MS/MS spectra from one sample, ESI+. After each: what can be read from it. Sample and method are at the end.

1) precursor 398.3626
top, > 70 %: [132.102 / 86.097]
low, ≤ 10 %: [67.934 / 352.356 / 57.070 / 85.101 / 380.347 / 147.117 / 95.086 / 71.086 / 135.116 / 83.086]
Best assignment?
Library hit: CCCCCCCCCCCCCCCCCC(=O)NC(CC(C)C)C(=O)O; C24H47NO3; [M+H]+. The spectrum does not place double bonds or branches. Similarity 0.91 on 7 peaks. Eluted at 21.4 min.
Assigned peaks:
- 352.356 C23H46NO+ (loss of CH2O2)
- 132.102 C6H14NO2+
- 95.086 C7H11+
- 86.097 C5H12N+
- 85.101 C6H13+
- 83.086 C6H11+
- 71.086 C5H11+

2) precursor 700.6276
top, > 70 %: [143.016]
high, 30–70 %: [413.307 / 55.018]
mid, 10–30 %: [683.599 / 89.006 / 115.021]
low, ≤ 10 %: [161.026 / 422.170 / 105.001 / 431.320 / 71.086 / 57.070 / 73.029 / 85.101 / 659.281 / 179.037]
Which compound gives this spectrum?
Not annotated. Eluted at 20.6 min.

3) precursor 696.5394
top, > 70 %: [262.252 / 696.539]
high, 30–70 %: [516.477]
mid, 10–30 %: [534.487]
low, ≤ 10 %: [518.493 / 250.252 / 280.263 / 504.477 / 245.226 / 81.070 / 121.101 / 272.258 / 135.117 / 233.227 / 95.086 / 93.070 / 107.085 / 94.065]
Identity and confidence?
Likely formula C40H73NO8 ([M+H]+, ion C40H74NO8+). Likely class: Sphingolipids. Estimated probability 0.97. Eluted at 21.1 min.
Assigned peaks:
- 696.539 C40H74NO8+ (precursor)
- 534.487 C34H64NO3+
- 518.493 C34H64NO2+
- 516.477 C34H62NO2+
- 504.477 C33H62NO2+
- 280.263 C18H34NO+
- 262.252 C18H32N+
- 250.252 C17H32N+

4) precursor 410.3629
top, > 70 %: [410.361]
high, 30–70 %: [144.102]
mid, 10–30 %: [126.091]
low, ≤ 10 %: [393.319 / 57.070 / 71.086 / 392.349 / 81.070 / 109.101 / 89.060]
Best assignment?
Tentative composition C25H48NO3+. Estimated probability 0.63. Eluted at 21.4 min.
Assigned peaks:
- 410.361 C25H48NO3+ (precursor)
- 144.102 C7H14NO2+
- 126.091 C7H12NO+

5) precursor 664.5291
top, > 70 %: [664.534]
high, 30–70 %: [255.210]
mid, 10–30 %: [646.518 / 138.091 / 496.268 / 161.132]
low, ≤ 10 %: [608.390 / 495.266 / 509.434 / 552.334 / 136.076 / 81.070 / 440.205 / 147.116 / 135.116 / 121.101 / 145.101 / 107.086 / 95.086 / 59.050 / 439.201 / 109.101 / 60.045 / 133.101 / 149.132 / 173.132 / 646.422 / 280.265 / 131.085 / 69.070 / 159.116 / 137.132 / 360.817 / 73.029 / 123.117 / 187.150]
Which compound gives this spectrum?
Unknown. Eluted at 20.9 min.

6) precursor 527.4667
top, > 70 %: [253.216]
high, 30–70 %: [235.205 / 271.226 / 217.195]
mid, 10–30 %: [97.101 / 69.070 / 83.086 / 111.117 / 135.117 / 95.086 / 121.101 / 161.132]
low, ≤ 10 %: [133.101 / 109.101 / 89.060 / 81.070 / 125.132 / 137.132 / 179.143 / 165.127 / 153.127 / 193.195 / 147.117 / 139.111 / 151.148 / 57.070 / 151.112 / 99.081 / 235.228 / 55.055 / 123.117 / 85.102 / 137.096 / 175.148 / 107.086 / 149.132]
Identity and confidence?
Tentative composition C32H63O5+. Estimated probability 0.89. Eluted at 20.9 min.
Assigned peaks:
- 271.226 C16H31O3+
- 253.216 C16H29O2+
- 235.205 C16H27O+
- 217.195 C16H25+
- 193.195 C14H25+
- 179.143 C12H19O+
- 165.127 C11H17O+
- 161.132 C12H17+
- 153.127 C10H17O+
- 151.148 C11H19+
- 151.112 C10H15O+
- 147.117 C11H15+
- 139.111 C9H15O+
- 137.132 C10H17+
- 135.117 C10H15+
- 133.101 C10H13+
- 125.132 C9H17+
- 121.101 C9H13+
- 111.117 C8H15+
- 109.101 C8H13+
- 99.081 C6H11O+
- 97.101 C7H13+
- 95.086 C7H11+
- 83.086 C6H11+
- 81.070 C6H9+
- 69.070 C5H9+
- 57.070 C4H9+

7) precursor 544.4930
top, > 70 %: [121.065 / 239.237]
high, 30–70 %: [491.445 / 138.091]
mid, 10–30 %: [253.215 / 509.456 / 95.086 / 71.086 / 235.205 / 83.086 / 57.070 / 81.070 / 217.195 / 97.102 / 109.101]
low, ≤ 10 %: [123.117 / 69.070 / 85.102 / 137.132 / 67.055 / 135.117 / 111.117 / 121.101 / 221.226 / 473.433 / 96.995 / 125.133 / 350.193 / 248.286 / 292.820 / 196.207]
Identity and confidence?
The ion is C32H66NO5+. Estimated probability 0.99. Eluted at 21.3 min.
Assigned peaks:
- 509.456 C32H61O4+ (loss of H2O + NH3)
- 491.445 C32H59O3+ (loss of 2 H2O + NH3)
- 473.433 C32H57O2+ (loss of H9NO3)
- 253.215 C16H29O2+
- 239.237 C16H31O+
- 235.205 C16H27O+
- 221.226 C16H29+
- 217.195 C16H25+
- 137.132 C10H17+
- 135.117 C10H15+
- 123.117 C9H15+
- 121.101 C9H13+
- 121.065 C8H9O+
- 111.117 C8H15+
- 109.101 C8H13+
- 97.102 C7H13+
- 95.086 C7H11+
- 85.102 C6H13+
- 83.086 C6H11+
- 81.070 C6H9+
- 71.086 C5H11+
- 69.070 C5H9+
- 67.055 C5H7+
- 57.070 C4H9+

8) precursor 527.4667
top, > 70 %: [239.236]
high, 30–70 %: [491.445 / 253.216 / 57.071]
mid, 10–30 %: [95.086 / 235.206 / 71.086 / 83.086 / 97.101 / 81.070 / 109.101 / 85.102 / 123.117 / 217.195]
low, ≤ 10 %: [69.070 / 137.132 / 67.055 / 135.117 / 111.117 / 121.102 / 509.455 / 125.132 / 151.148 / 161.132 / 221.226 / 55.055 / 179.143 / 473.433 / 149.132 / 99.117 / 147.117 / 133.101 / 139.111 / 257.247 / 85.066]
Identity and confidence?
Likely formula C32H62O5 ([M+H]+, ion C32H63O5+). Estimated probability 0.78. Eluted at 21.4 min.
Assigned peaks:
- 509.455 C32H61O4+ (loss of H2O)
- 491.445 C32H59O3+ (loss of 2 H2O)
- 253.216 C16H29O2+
- 239.236 C16H31O+
- 235.206 C16H27O+
- 217.195 C16H25+
- 151.148 C11H19+
- 137.132 C10H17+
- 135.117 C10H15+
- 125.132 C9H17+
- 123.117 C9H15+
- 121.102 C9H13+
- 111.117 C8H15+
- 109.101 C8H13+
- 97.101 C7H13+
- 95.086 C7H11+
- 85.102 C6H13+
- 83.086 C6H11+
- 81.070 C6H9+
- 71.086 C5H11+
- 69.070 C5H9+
- 67.055 C5H7+
- 57.071 C4H9+

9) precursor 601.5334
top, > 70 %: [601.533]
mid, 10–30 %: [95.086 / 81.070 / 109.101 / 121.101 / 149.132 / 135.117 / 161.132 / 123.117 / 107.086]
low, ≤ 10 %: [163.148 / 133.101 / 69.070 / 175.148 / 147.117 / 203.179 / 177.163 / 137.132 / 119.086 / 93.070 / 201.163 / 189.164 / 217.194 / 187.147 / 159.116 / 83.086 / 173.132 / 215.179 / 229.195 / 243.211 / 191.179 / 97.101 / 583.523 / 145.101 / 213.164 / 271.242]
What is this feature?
Formula only (level 4): C43H68O, [M+H]+. Eluted at 20.7 min.
Assigned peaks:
- 601.533 C43H69O+ (precursor)
- 583.523 C43H67+ (loss of H2O)
- 271.242 C20H31+
- 243.211 C18H27+
- 229.195 C17H25+
- 217.194 C16H25+
- 215.179 C16H23+
- 213.164 C16H21+
- 203.179 C15H23+
- 201.163 C15H21+
- 191.179 C14H23+
- 189.164 C14H21+
- 187.147 C14H19+
- 177.163 C13H21+
- 175.148 C13H19+
- 173.132 C13H17+
- 163.148 C12H19+
- 161.132 C12H17+
- 159.116 C12H15+
- 149.132 C11H17+
- 147.117 C11H15+
- 145.101 C11H13+
- 137.132 C10H17+
- 135.117 C10H15+
- 133.101 C10H13+
- 123.117 C9H15+
- 121.101 C9H13+
- 119.086 C9H11+
- 109.101 C8H13+
- 107.086 C8H11+
- 97.101 C7H13+
- 95.086 C7H11+
- 93.070 C7H9+
- 83.086 C6H11+
- 81.070 C6H9+
- 69.070 C5H9+

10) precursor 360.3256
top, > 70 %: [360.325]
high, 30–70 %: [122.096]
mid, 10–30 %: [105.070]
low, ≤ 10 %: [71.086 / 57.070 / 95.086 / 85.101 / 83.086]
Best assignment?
Likely formula C24H41NO ([M+H]+, ion C24H42NO+). Likely class: Fatty Acyls. Estimated probability 0.99. Eluted at 20.9 min.
Ranked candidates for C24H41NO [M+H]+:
- C16 0 N-Acyl 2-phenylethylamine, CCCCCCCCCCCCCCCC(=O)NCCc1ccccc1 0.30
- none of these 0.70
Assigned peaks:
- 360.325 C24H42NO+ (precursor)
- 122.096 C8H12N+
- 105.070 C8H9+
- 71.086 C5H11+

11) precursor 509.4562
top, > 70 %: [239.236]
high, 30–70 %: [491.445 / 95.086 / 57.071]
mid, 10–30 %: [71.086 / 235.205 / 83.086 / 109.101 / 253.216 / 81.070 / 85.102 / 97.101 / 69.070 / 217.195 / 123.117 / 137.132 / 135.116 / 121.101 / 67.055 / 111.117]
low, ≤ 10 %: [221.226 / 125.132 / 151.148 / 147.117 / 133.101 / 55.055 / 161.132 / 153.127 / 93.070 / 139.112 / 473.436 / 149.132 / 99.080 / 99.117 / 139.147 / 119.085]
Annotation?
The ion is C32H61O4+. Estimated probability 0.98. Eluted at 21.4 min.
Assigned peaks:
- 491.445 C32H59O3+ (loss of H2O)
- 253.216 C16H29O2+
- 239.236 C16H31O+
- 235.205 C16H27O+
- 221.226 C16H29+
- 217.195 C16H25+
- 151.148 C11H19+
- 147.117 C11H15+
- 137.132 C10H17+
- 135.116 C10H15+
- 125.132 C9H17+
- 123.117 C9H15+
- 121.101 C9H13+
- 111.117 C8H15+
- 109.101 C8H13+
- 97.101 C7H13+
- 95.086 C7H11+
- 85.102 C6H13+
- 83.086 C6H11+
- 81.070 C6H9+
- 71.086 C5H11+
- 69.070 C5H9+
- 67.055 C5H7+
- 57.071 C4H9+

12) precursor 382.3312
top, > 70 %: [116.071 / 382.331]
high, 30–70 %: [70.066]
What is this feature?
Likely formula C23H43NO3 ([M+H]+, ion C23H44NO3+). Likely class: Carboxylic acids and derivatives. Estimated probability 0.94. Eluted at 21.0 min.
Ranked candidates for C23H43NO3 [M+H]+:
- N-Stearoyl proline, CCCCCCCCCCCCCCCCCC(=O)N1CCCC1C(=O)O 0.43
- none of these 0.57
Assigned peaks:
- 382.331 C23H44NO3+ (precursor)
- 116.071 C5H10NO2+
- 70.066 C4H8N+

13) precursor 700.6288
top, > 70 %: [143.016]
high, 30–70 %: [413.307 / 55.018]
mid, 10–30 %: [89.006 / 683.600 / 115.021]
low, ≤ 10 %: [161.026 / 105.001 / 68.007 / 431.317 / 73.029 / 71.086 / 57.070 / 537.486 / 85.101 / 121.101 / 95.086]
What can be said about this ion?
Not annotated. Eluted at 21.2 min.

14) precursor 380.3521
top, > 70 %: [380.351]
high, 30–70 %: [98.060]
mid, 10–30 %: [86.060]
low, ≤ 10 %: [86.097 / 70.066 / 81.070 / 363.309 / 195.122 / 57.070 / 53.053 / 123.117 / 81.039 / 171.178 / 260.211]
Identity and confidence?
The ion is C24H46NO2+. Estimated probability 0.99. Eluted at 21.4 min.
Assigned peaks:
- 380.351 C24H46NO2+ (precursor)
- 98.060 C5H8NO+
- 86.097 C5H12N+
- 86.060 C4H8NO+
- 70.066 C4H8N+

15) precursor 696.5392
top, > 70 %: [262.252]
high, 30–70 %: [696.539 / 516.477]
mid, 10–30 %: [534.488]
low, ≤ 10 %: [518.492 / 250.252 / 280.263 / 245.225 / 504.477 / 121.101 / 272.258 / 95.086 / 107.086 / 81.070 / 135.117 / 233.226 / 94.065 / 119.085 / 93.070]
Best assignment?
Likely formula C40H73NO8 ([M+H]+, ion C40H74NO8+). Likely class: Sphingolipids. Estimated probability 0.97. Eluted at 21.9 min.
Assigned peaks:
- 696.539 C40H74NO8+ (precursor)
- 534.488 C34H64NO3+
- 518.492 C34H64NO2+
- 516.477 C34H62NO2+
- 504.477 C33H62NO2+
- 280.263 C18H34NO+
- 262.252 C18H32N+
- 250.252 C17H32N+

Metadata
Organism or sample type: Solanum pseudoquina
Instrument: Q Exactive Plus
Preparation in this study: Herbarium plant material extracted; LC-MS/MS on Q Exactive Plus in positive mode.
Method: positive mode, Q Exactive Plus
Material: herbarium plant specimen
Title: RFA Herbarium Solanum samples 2018
